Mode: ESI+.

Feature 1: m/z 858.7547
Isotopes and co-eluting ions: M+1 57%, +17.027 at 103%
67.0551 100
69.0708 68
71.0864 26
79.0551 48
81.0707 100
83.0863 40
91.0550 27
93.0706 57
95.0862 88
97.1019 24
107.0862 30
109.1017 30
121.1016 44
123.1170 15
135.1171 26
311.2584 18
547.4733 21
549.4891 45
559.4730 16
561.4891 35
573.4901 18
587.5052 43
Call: triacylglycerol; TG 51:4; C54H96O6; [M+NH4]+. RT 610 s. CE 40.
Peak formulas, by exact mass: 587.5052 C38H67O4+; 573.4901 C37H65O4+; 135.1171 C10H15+; 123.1170 C9H15+; 121.1016 C9H13+; 109.1017 C8H13+; 107.0862 C8H11+; 97.1019 C7H13+; 95.0862 C7H11+; 93.0706 C7H9+; 91.0550 C7H7+; 83.0863 C6H11+; 81.0707 C6H9+; 79.0551 C6H7+; 71.0864 C5H11+; 69.0708 C5H9+; 67.0551 C5H7+

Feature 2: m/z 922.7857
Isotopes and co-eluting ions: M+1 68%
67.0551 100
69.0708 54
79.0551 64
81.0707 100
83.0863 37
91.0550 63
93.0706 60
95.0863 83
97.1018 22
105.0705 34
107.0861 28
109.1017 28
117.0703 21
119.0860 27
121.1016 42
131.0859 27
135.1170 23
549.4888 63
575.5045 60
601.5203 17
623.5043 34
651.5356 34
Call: triacylglycerol; TG 56:7; C59H100O6; [M+NH4]+. Sum composition; the individual chains are not resolved. RT 610 s. CE 40.
Peak formulas, by exact mass: 135.1170 C10H15+; 131.0859 C10H11+; 121.1016 C9H13+; 119.0860 C9H11+; 117.0703 C9H9+; 109.1017 C8H13+; 107.0861 C8H11+; 105.0705 C8H9+; 97.1018 C7H13+; 95.0863 C7H11+; 93.0706 C7H9+; 91.0550 C7H7+; 83.0863 C6H11+; 81.0707 C6H9+; 79.0551 C6H7+; 69.0708 C5H9+; 67.0551 C5H7+

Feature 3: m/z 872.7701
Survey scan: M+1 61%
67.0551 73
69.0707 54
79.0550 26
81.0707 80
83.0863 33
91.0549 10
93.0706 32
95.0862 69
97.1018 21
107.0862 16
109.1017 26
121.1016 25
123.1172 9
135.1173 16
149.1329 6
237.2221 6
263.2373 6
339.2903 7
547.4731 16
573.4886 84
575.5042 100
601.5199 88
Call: triacylglycerol; TG 52:4; C55H98O6; [M+NH4]+. Only the total of carbons and double bonds is known. RT 611 s. CE 40.
Peak formulas, by exact mass: 237.2221 C16H29O+; 149.1329 C11H17+; 135.1173 C10H15+; 123.1172 C9H15+; 121.1016 C9H13+; 109.1017 C8H13+; 107.0862 C8H11+; 97.1018 C7H13+; 95.0862 C7H11+; 93.0706 C7H9+; 91.0549 C7H7+; 83.0863 C6H11+; 81.0707 C6H9+; 79.0550 C6H7+; 69.0707 C5H9+; 67.0551 C5H7+

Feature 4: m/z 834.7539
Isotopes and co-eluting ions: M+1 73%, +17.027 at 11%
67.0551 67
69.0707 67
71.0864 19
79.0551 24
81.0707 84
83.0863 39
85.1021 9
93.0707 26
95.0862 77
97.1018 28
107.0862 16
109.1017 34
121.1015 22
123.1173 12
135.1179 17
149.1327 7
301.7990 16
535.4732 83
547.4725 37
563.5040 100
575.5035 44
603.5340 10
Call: [M+NH4]+ of TG 49:2, C52H96O6 (rule-based lipid annotation). RT 612 s. CE 40.
Peak formulas, by exact mass: 149.1327 C11H17+; 135.1179 C10H15+; 123.1173 C9H15+; 121.1015 C9H13+; 109.1017 C8H13+; 107.0862 C8H11+; 97.1018 C7H13+; 95.0862 C7H11+; 93.0707 C7H9+; 85.1021 C6H13+; 83.0863 C6H11+; 81.0707 C6H9+; 79.0551 C6H7+; 71.0864 C5H11+; 69.0707 C5H9+; 67.0551 C5H7+

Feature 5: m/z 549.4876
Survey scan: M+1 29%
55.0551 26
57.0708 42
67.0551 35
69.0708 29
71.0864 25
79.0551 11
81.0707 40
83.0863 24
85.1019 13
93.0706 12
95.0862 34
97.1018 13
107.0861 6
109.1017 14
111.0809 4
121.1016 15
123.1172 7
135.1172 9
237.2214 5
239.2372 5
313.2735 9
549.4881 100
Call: Ion formula C35H65O4+; adduct and structure open. Class: Glycerolipids. RT 613 s. CE 40.
Peak formulas, by exact mass: 549.4881 C35H65O4+ precursor; 135.1172 C10H15+; 123.1172 C9H15+; 121.1016 C9H13+; 111.0809 C7H11O+; 109.1017 C8H13+; 107.0861 C8H11+; 97.1018 C7H13+; 95.0862 C7H11+; 93.0706 C7H9+; 85.1019 C6H13+; 83.0863 C6H11+; 81.0707 C6H9+; 79.0551 C6H7+; 71.0864 C5H11+; 69.0708 C5H9+; 67.0551 C5H7+; 57.0708 C4H9+; 55.0551 C4H7+

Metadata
Species: Homo sapiens; Rickettsia parkeri
MS platform: Thermo Q Exactive HF hybrid Orbitrap
Sample: strain: A549; time: 4 days; material: A549 cells; treatment: Rickettsia parkeri infection
Dataset: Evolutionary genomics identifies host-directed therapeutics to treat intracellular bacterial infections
